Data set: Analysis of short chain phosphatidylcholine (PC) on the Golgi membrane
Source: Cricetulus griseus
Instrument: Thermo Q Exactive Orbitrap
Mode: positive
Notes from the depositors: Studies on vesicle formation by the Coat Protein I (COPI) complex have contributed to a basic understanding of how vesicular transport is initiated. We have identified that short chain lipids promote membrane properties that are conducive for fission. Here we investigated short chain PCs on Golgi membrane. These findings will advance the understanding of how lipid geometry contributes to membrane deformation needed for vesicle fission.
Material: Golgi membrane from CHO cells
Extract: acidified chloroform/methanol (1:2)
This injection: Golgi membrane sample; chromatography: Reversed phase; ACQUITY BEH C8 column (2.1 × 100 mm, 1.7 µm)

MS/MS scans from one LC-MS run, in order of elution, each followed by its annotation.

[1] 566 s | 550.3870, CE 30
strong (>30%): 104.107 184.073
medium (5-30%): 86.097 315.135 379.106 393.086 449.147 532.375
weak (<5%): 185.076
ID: lysophosphatidylcholine; LPC 20:1; C28H56NO7P; [M+H]+. Double-bond position and branching are not determined.
Peak assignments: 86.097: C5H12N+ | 104.107: C5H14NO+ | 184.073: C5H15NO4P+

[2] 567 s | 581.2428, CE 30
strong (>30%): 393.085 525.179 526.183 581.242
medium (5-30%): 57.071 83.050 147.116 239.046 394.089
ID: No confident match or formula.

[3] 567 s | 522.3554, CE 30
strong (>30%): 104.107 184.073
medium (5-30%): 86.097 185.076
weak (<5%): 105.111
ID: [M+H]+ of LPC 18:1, C26H52NO7P (rule-based lipid annotation). Double-bond position and branching are not determined.
Peak assignments: 86.097: C5H12N+ | 104.107: C5H14NO+ | 184.073: C5H15NO4P+

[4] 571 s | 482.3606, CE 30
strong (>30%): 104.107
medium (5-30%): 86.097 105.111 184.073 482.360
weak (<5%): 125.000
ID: C24H52NO6P, seen as [M+H]+: LPC O-16:0.
Peak assignments: 86.097: C5H12N+ | 104.107: C5H14NO+ | 125.000: C2H6O4P+ | 184.073: C5H15NO4P+ | 482.360: C24H53NO6P+ (precursor)

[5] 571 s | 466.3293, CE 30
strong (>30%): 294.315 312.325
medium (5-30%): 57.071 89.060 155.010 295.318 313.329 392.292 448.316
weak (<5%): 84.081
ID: Likely formula C23H48NO6P ([M+H]+, ion C23H49NO6P+).
Possible structures for C23H48NO6P [M+H]+ (probability): 0.09 CCCCCCCCC=CCCCCCCCCNCCOP(=O)(O)OCC(O)CO (in silico) | 0.91 something else
Peak assignments: 57.071: C4H9+ | 84.081: C5H10N+ | 155.010: C3H8O5P+ | 294.315: C20H40N+ | 392.292: C20H43NO4P+

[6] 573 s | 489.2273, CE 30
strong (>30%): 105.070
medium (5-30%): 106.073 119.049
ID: Unassigned.

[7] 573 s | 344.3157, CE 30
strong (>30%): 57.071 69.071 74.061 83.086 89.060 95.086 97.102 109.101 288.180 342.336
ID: The ion is C20H42NO3+.
Peak assignments: 57.071: C4H9+ | 69.071: C5H9+ | 83.086: C6H11+ | 95.086: C7H11+ | 97.102: C7H13+ | 109.101: C8H13+

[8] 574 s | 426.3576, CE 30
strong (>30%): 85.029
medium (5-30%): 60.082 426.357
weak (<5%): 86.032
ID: The ion is C25H48NO4+. Likely class: Fatty Acyls.
Peak assignments: 60.082: C3H10N+ | 85.029: C4H5O2+ | 426.357: C25H48NO4+ (precursor)

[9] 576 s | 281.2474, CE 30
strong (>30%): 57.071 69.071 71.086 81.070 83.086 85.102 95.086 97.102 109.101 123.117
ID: The ion is C18H33O2+.
Peak assignments: 57.071: C4H9+ | 69.071: C5H9+ | 71.086: C5H11+ | 81.070: C6H9+ | 83.086: C6H11+ | 85.102: C6H13+ | 95.086: C7H11+ | 97.102: C7H13+ | 109.101: C8H13+

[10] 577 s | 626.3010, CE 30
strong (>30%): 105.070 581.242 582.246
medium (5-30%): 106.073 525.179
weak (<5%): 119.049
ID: No annotation.

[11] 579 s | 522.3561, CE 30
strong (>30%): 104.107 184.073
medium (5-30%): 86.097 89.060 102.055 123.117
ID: Fragments are those of a lysophosphatidylcholine. Mass fits LPC 18:1, C26H52NO7P, as [M+H]+. Double-bond position and branching are not determined.
Peak assignments: 86.097: C5H12N+ | 102.055: C4H8NO2+ | 104.107: C5H14NO+ | 184.073: C5H15NO4P+

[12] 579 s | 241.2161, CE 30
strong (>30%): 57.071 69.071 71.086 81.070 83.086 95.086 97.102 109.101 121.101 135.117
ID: The ion is C15H29O2+.
Peak assignments: 57.071: C4H9+ | 69.071: C5H9+ | 71.086: C5H11+ | 81.070: C6H9+ | 83.086: C6H11+ | 95.086: C7H11+ | 97.102: C7H13+ | 109.101: C8H13+ | 121.101: C9H13+

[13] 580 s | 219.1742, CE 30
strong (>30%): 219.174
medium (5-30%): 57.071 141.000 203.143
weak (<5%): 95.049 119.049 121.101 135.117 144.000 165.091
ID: The ion is C15H23O+.
Possible structures for C15H22O [M+H]+ (probability): 0.47 beta-Sinensal, C=CC(=C)CCC=C(C)CCC=C(C)C=O | 0.19 alpha-Sinensal, C=CC(C)=CCC=C(C)CCC=C(C)C=O | 0.05 2,6,10-trimethyldodeca-3,6,9,11-tetraenal, C=CC(C)=CCC=C(C)CC=CC(C)C=O | 0.29 something else
Peak assignments: 57.071: C4H9+ | 95.049: C6H7O+ | 119.049: C8H7O+ | 121.101: C9H13+ | 135.117: C10H15+ | 203.143: C14H19O+ | 219.174: C15H23O+ (precursor)

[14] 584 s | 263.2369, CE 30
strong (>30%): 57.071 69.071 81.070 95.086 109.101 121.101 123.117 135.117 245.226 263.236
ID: The ion is C18H31O+.
Peak assignments: 57.071: C4H9+ | 69.071: C5H9+ | 81.070: C6H9+ | 95.086: C7H11+ | 109.101: C8H13+ | 121.101: C9H13+ | 135.117: C10H15+ | 245.226: C18H29+ | 263.236: C18H31O+ (precursor)

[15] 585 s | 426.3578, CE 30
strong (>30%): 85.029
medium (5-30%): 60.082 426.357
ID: The ion is C25H48NO4+. Likely class: Fatty Acyls.
Peak assignments: 60.082: C3H10N+ | 85.029: C4H5O2+ | 426.357: C25H48NO4+ (precursor)

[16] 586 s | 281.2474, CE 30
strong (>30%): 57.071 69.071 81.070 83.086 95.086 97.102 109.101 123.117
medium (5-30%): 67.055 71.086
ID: The ion is C18H33O2+.
Peak assignments: 57.071: C4H9+ | 67.055: C5H7+ | 69.071: C5H9+ | 71.086: C5H11+ | 81.070: C6H9+ | 83.086: C6H11+ | 95.086: C7H11+ | 97.102: C7H13+ | 109.101: C8H13+

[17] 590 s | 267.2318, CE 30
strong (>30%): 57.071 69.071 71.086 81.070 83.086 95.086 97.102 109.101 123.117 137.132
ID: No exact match. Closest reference: FA 16:1 ([M+H-H2O]+ 237.2213), shifted by +30.0106 (+CH2O). That gives C17H31O2+. The scaffold is a hypothesis.
Peak assignments: 57.071: C4H9+ | 69.071: C5H9+ | 71.086: C5H11+ | 81.070: C6H9+ | 83.086: C6H11+ | 95.086: C7H11+ | 97.102: C7H13+ | 109.101: C8H13+ | 137.132: C10H17+

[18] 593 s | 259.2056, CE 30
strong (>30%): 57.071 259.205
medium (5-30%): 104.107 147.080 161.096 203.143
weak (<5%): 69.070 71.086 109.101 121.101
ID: The ion is C18H27O+.
Peak assignments: 57.071: C4H9+ | 69.070: C5H9+ | 71.086: C5H11+ | 109.101: C8H13+ | 121.101: C9H13+ | 147.080: C10H11O+ | 161.096: C11H13O+ | 203.143: C14H19O+ | 259.205: C18H27O+ (precursor)

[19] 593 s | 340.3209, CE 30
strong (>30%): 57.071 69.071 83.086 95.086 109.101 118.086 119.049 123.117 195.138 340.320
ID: The ion is C21H42NO2+.
Peak assignments: 57.071: C4H9+ | 69.071: C5H9+ | 83.086: C6H11+ | 95.086: C7H11+ | 109.101: C8H13+ | 118.086: C5H12NO2+ | 340.320: C21H42NO2+ (precursor)

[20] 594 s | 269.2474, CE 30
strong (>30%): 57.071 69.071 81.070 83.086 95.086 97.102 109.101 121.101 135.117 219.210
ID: The ion is C17H33O2+. Likely class: Fatty Acyls.
Possible structures for C17H34O3 [M+H-H2O]+ (probability): 0.07 methyl 7-hydroxyhexadecanoate, CCCCCCCCCC(O)CCCCCC(=O)OC | 0.07 methyl 10-hydroxyhexadecanoate, CCCCCCC(O)CCCCCCCCC(=O)OC | 0.06 methyl 8-hydroxyhexadecanoate, CCCCCCCCC(O)CCCCCCC(=O)OC | 0.05 methyl 6-hydroxyhexadecanoate, CCCCCCCCCCC(O)CCCCC(=O)OC | 0.03 methyl 9-hydroxyhexadecanoate, CCCCCCCC(O)CCCCCCCC(=O)OC | 0.72 something else
Peak assignments: 57.071: C4H9+ | 69.071: C5H9+ | 81.070: C6H9+ | 83.086: C6H11+ | 95.086: C7H11+ | 97.102: C7H13+ | 109.101: C8H13+ | 121.101: C9H13+ | 135.117: C10H15+ | 219.210: C16H27+

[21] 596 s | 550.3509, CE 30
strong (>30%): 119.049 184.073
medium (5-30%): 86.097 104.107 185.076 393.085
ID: The ion is C27H53NO8P+.
Peak assignments: 86.097: C5H12N+ | 104.107: C5H14NO+ | 119.049: C8H7O+ | 184.073: C5H15NO4P+

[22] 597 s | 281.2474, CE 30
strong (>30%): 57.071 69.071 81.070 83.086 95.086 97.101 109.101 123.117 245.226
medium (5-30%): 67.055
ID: The ion is C18H33O2+.
Peak assignments: 57.071: C4H9+ | 67.055: C5H7+ | 69.071: C5H9+ | 81.070: C6H9+ | 83.086: C6H11+ | 95.086: C7H11+ | 97.101: C7H13+ | 109.101: C8H13+ | 245.226: C18H29+

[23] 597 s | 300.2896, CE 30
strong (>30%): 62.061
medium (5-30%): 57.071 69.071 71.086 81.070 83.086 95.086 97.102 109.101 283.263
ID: Lipid: NAE 16:0 (C18H37NO2, [M+H]+).
Peak assignments: 57.071: C4H9+ | 62.061: C2H8NO+ | 69.071: C5H9+ | 71.086: C5H11+ | 81.070: C6H9+ | 83.086: C6H11+ | 95.086: C7H11+ | 97.102: C7H13+ | 109.101: C8H13+

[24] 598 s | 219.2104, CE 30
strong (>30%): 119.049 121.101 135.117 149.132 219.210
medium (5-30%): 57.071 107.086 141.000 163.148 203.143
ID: The ion is C16H27+.
Peak assignments: 57.071: C4H9+ | 107.086: C8H11+ | 121.101: C9H13+ | 135.117: C10H15+ | 149.132: C11H17+ | 163.148: C12H19+ | 219.210: C16H27+ (precursor)

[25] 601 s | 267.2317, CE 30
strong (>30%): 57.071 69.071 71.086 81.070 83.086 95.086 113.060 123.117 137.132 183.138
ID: The ion is C17H31O2+.
Peak assignments: 57.071: C4H9+ | 69.071: C5H9+ | 71.086: C5H11+ | 81.070: C6H9+ | 83.086: C6H11+ | 95.086: C7H11+ | 113.060: C6H9O2+ | 137.132: C10H17+ | 183.138: C11H19O2+

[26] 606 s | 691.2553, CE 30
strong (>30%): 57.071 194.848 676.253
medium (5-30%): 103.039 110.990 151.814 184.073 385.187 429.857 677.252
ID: Unassigned.

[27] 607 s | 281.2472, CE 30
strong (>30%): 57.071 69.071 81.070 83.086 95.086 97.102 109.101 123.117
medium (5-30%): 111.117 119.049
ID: The ion is C18H33O2+.
Peak assignments: 57.071: C4H9+ | 69.071: C5H9+ | 81.070: C6H9+ | 83.086: C6H11+ | 95.086: C7H11+ | 97.102: C7H13+ | 109.101: C8H13+ | 111.117: C8H15+

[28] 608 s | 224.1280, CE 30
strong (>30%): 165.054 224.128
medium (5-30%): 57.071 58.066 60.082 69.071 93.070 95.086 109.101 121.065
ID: The ion is C12H18NO3+.
Peak assignments: 57.071: C4H9+ | 58.066: C3H8N+ | 60.082: C3H10N+ | 69.071: C5H9+ | 93.070: C7H9+ | 95.086: C7H11+ | 109.101: C8H13+ | 121.065: C8H9O+ | 165.054: C9H9O3+ | 224.128: C12H18NO3+ (precursor)

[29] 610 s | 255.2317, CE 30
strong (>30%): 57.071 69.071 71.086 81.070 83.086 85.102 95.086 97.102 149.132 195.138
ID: The ion is C16H31O2+.
Peak assignments: 57.071: C4H9+ | 69.071: C5H9+ | 71.086: C5H11+ | 81.070: C6H9+ | 83.086: C6H11+ | 85.102: C6H13+ | 95.086: C7H11+ | 97.102: C7H13+

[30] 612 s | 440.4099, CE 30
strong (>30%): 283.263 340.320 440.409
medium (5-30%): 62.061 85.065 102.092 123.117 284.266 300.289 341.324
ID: Likely formula C27H53NO3 ([M+H]+, ion C27H54NO3+).
Possible structures for C27H53NO3 [M+H]+ (probability): 0.21 CCCCCCCCCCCCCCCC(=O)OCCN1C(C)(C)CC(O)CC1(C)C (in silico) | 0.79 something else
Peak assignments: 62.061: C2H8NO+ | 85.065: C5H9O+ | 102.092: C5H12NO+ | 283.263: C18H35O2+ | 300.289: C18H38NO2+ | 340.320: C21H42NO2+ | 440.409: C27H54NO3+ (precursor)
